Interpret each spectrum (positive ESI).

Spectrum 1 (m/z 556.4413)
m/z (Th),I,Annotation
57.070,463,C4H9+
71.085,612,C5H11+
73.066,66,
85.100,68,C6H13+
89.059,840,C4H9O2+
91.074,70,C4H11O2+
99.118,52,
109.102,124,C8H13+
112.118,133,
133.085,999,C6H13O3+
156.098,54,
169.194,99,C12H25+
177.112,518,C8H17O4+
209.114,50,
212.116,101,
213.219,83,
221.136,100,
241.106,58,C12H17O5+
257.246,88,C16H33O2+
258.247,59,
266.165,78,
301.273,109,C18H37O3+
341.713,79,
371.225,198,C16H35O9+
469.294,70,
539.417,98,C28H59O9+ (NH3 lost)
540.420,116,
556.443,197,C28H62NO9+ precursor
Call: Ion C28H62NO9+, likely [M+NH4]+ of C28H58O9; structure open. Class: Organooxygen compounds. (p = 1.00). Retention 4.8 min.
Chance of each structure for C28H58O9 [M+NH4]+: Octaethylene glycol monododecyl ether, CCCCCCCCCCCCOCCOCCOCCOCCOCCOCCOCCOCCO: 0.50; CCCCCCOCCOCCOCCOCCOCCOCCOCCOCCOCCCCCC: 0.05; none of these: 0.45

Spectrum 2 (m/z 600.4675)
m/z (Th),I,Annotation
55.054,121,C4H7+
57.070,999,C4H9+
58.042,150,
59.049,129,C3H7O+
69.069,79,
71.085,387,C5H11+
72.089,86,
73.065,114,C4H9O+
80.054,33,
86.096,140,
87.047,114,
89.059,994,C4H9O2+
90.062,56,
91.064,91,
120.061,60,
144.079,38,
146.978,37,
197.053,31,
212.120,72,
240.175,39,
251.130,30,
Call: The ion is C30H66NO10+. Class: Organooxygen compounds. (p = 0.94). Retention 4.6 min.

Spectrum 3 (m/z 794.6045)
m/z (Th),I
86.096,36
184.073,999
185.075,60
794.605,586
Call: Lipid: PC O-38:5 (C46H84NO7P, [M+H]+). Sum composition; the individual chains are not resolved. Retention 4.9 min.

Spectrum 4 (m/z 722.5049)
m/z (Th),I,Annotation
71.085,122,C5H11+
85.101,95,C6H13+
87.044,176,C4H7O2+
89.060,494,C4H9O2+
121.064,29,C8H9O+
131.070,94,C6H11O3+
133.085,502,C6H13O3+
147.080,28,C10H11O+
175.096,91,C8H15O4+
177.112,216,C8H17O4+
191.105,34,
193.121,31,C12H17O2+
209.115,32,
211.132,34,C12H19O3+
221.138,75,C10H21O5+
235.132,50,C14H19O3+
247.204,54,C17H27O+
265.164,45,C12H25O6+
273.222,52,C19H29O+
291.231,149,C19H31O2+
309.189,69,C14H29O7+
317.246,29,
335.258,74,C21H35O3+
579.337,27,C28H51O12+
705.478,386,C37H69O12+ (NH3 lost)
706.481,200,
707.484,63,
722.505,999,C37H72NO12+ precursor
Call: Level 3: related to the [M+NH4]+ ion of Nonoxynol-9, CCCCCCCCCc1ccc(OCCOCCOCCOCCOCCOCCOCCOCCOCCO)cc1, with +C4H8O2 (+88.0524 Da). That gives C37H68O12 ([M+NH4]+). Treat the relationship as a lead only. Retention 4.1 min.

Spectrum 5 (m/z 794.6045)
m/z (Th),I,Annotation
60.081,74,C3H10N+
71.072,50,
86.096,210,C5H12N+
125.000,177,C2H6O4P+
184.073,999,
185.075,31,
Call: [M+H]+ of PC O-38:5, C46H84NO7P (rule-based lipid annotation). Retention 3.9 min.

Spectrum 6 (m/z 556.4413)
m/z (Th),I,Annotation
57.070,571,C4H9+
59.049,486,C3H7O+
71.084,757,
73.028,285,C3H5O2+
80.048,475,
81.072,247,
84.046,70,
85.101,767,C6H13+
86.097,470,
89.059,999,C4H9O2+
89.086,37,
92.057,487,
113.060,312,C6H9O2+
147.080,310,C10H11O+
166.063,154,C9H10O3+•
184.073,123,
Call: The ion is C28H62NO9+. (p = 0.95). Retention 4.9 min.

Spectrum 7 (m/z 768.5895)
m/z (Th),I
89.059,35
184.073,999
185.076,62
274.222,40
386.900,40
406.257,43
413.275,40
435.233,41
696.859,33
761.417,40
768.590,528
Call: Level 3: PC O-36:4 | C44H82NO7P | [M+H]+. Retention 4.8 min.

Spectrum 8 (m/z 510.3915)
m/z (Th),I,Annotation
55.052,55,
57.034,89,
57.070,328,C4H9+
60.080,206,C3H10N+
71.085,252,C5H11+
75.043,76,
85.101,292,C6H13+
86.096,919,C5H12N+
87.042,105,
87.096,83,
88.088,38,
89.059,386,
98.983,75,
104.106,999,C5H14NO+
105.108,117,
117.093,88,
124.999,139,C2H6O4P+
133.085,106,
149.054,41,
157.058,53,
162.090,45,
166.062,74,
175.073,54,
184.072,429,
187.054,57,
194.077,39,
296.843,46,
374.717,45,
Call: Tentative: LPC O-18:0 (C26H56NO6P, [M+H]+). Retention 4.9 min.

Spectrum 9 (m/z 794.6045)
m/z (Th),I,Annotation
60.081,93,C3H10N+
71.073,34,
86.096,279,C5H12N+
98.983,34,
124.999,129,
184.073,999,
185.077,48,
Call: Level 3: PC O-38:5 | C46H84NO7P | [M+H]+. Retention 3.9 min.

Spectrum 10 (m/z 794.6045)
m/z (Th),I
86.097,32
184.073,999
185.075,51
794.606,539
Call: Lipid: PC O-38:5 (C46H84NO7P, [M+H]+). Retention 4.6 min.

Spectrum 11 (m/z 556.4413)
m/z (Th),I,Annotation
57.034,137,C3H5O+
57.071,160,
59.051,104,
71.086,174,C5H11+
73.063,68,
85.103,202,
89.060,999,C4H9O2+
117.090,126,
127.149,185,
133.085,827,C6H13O3+
175.095,63,
177.112,726,C8H17O4+
184.072,300,
185.076,64,
195.123,102,C8H19O5+
221.138,122,C10H21O5+
257.247,345,C16H33O2+
264.093,80,
293.910,78,
301.275,102,C21H35N+•
309.194,62,
327.202,121,C14H31O8+
353.213,62,
371.225,440,
403.234,90,
405.183,71,
547.877,88,
551.314,67,
Call: C28H62NO9+ fits the precursor and fragments; [M+NH4]+ of C28H58O9. Structure not assigned. Retention 4.8 min.

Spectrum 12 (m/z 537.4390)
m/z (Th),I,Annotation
57.069,49,
60.082,59,
84.081,36,
86.096,163,C5H12N+
89.060,49,
104.106,84,
125.000,105,C2H6O4P+
184.073,999,
185.077,107,
222.995,31,
419.224,31,
Call: The ion is C28H62N2O5P+. (p = 0.95). Retention 3.9 min.

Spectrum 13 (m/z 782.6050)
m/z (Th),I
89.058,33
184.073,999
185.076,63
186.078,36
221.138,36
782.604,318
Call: Tentative composition C45H85NO7P+. (p = 0.85). Retention 4.6 min.

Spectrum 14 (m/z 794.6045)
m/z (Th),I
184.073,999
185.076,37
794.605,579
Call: [M+H]+ of PC O-38:5, C46H84NO7P (rule-based lipid annotation). Retention 3.9 min.

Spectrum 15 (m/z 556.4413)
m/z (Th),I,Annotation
57.069,120,C4H9+
67.055,74,C5H7+
69.071,91,
71.085,186,C5H11+
72.080,68,
83.048,65,C5H7O+
86.095,117,
89.060,999,C4H9O2+
93.072,112,
118.919,176,
119.059,78,
119.085,124,C9H11+
124.997,210,
149.023,61,C8H5O3+
150.130,56,
196.049,49,
205.093,90,
216.183,197,
226.062,61,
227.999,136,
265.070,77,
318.191,45,
Call: Ion C28H62NO9+, likely [M+NH4]+ of C28H58O9; structure open. Class: Organooxygen compounds. (p = 1.00). Retention 4.8 min.
Chance of each structure for C28H58O9 [M+NH4]+: Octaethylene glycol monododecyl ether, CCCCCCCCCCCCOCCOCCOCCOCCOCCOCCOCCOCCO: 0.45; CCCCCCCOCCOCCOCCOCCOCCOCCOCCOCCOCCCCC: 0.08; CCCCCCOCCOCCOCCOCCOCCOCCOCCOCCOCCCCCC: 0.04; none of these: 0.43

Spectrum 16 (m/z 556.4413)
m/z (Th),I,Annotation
69.071,99,C5H9+
71.084,84,
85.099,150,
86.103,83,
89.059,518,C4H9O2+
90.062,123,
99.116,298,C7H15+
104.108,117,
131.070,77,C6H11O3+
133.085,999,C6H13O3+
134.088,145,
135.100,103,
155.010,120,
165.091,114,C10H13O2+
169.194,225,
177.110,453,
184.073,112,
201.112,174,C10H17O4+
213.220,174,
257.246,87,C16H33O2+
310.178,79,
311.188,78,
371.222,219,
397.242,80,
407.334,93,
489.751,120,
539.417,86,C28H59O9+ (NH3 lost)
541.421,74,
Call: Ion C28H62NO9+, likely [M+NH4]+ of C28H58O9; structure open. Class: Organooxygen compounds. (p = 1.00). Retention 4.9 min.
Chance of each structure for C28H58O9 [M+NH4]+: Octaethylene glycol monododecyl ether, CCCCCCCCCCCCOCCOCCOCCOCCOCCOCCOCCOCCO: 0.50; CCCCCCOCCOCCOCCOCCOCCOCCOCCOCCOCCCCCC: 0.04; CCCCCCCOCCOCCOCCOCCOCCOCCOCCOCCOCCCCC: 0.03; none of these: 0.43

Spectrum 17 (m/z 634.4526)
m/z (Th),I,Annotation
57.069,207,
71.085,97,C5H11+
85.100,201,C6H13+
87.043,95,C4H7O2+
89.060,999,C4H9O2+
131.070,153,C6H11O3+
133.085,782,C6H13O3+
147.100,91,
161.112,108,
165.090,325,C10H13O2+
175.096,207,C8H15O4+
177.111,528,
178.117,85,
184.073,224,
209.115,171,
245.184,86,
247.204,136,C17H27O+
273.222,82,C19H29O+
291.230,389,C19H31O2+
292.234,274,
335.256,188,C21H35O3+
359.206,91,C18H31O7+
491.285,291,C24H43O10+
529.371,115,C29H53O8+
569.658,107,
617.423,592,C33H61O10+ (NH3 lost)
618.427,280,
634.451,587,C33H64NO10+ precursor
Call: The ion is C33H64NO10+. (p = 1.00). Retention 4.4 min.

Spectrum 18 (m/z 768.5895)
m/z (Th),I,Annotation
60.082,35,
71.073,57,
86.096,314,C5H12N+
89.060,97,
103.038,34,
125.000,148,C2H6O4P+
166.063,37,
184.073,999,
185.078,71,
186.078,30,
217.083,33,
Call: The ion is C44H83NO7P+. Class: Glycerophospholipids. (p = 0.96). Retention 4.5 min.

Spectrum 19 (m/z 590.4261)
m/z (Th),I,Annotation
71.086,161,C5H11+
85.101,370,C6H13+
87.043,140,C4H7O2+
89.060,601,
127.148,101,C9H19+
131.069,67,
133.086,999,
147.083,64,
165.090,193,
166.093,108,
175.093,68,
177.111,161,
178.116,83,
184.073,144,
221.137,240,
247.206,62,C17H27O+
248.209,80,
291.231,499,C19H31O2+
292.235,79,
317.244,73,
335.256,229,
447.257,135,C22H39O9+
448.263,107,
573.398,476,C31H57O9+ (NH3 lost)
574.404,288,
575.404,106,
587.955,58,
590.428,167,C31H60NO9+ precursor
Call: Ion C31H60NO9+, likely [M+NH4]+ of C31H56O9; structure open. (p = 0.75). Retention 4.2 min.
Chance of each structure for C31H56O9 [M+NH4]+: CCCCCCC(C)(C)c1ccc(OCCOCCOCCOCCOCCOCCOCCOCCO)cc1: 0.19; CCCCCCCCCc1ccc(OCCOCCOCCOCCOCCOCCOCCOCCO)cc1: 0.18; none of these: 0.63

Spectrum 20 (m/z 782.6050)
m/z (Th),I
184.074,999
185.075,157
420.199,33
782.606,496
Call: Tentative composition C45H85NO7P+. (p = 0.85). Retention 4.6 min.

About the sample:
Sample origin: Tunicata
Instrument: 6545 Q-TOF LC/MS
Preparation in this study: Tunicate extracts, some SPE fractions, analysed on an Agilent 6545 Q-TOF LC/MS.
Material: tunicate
Method: Agilent 6545 Q-TOF LC/MS
Title: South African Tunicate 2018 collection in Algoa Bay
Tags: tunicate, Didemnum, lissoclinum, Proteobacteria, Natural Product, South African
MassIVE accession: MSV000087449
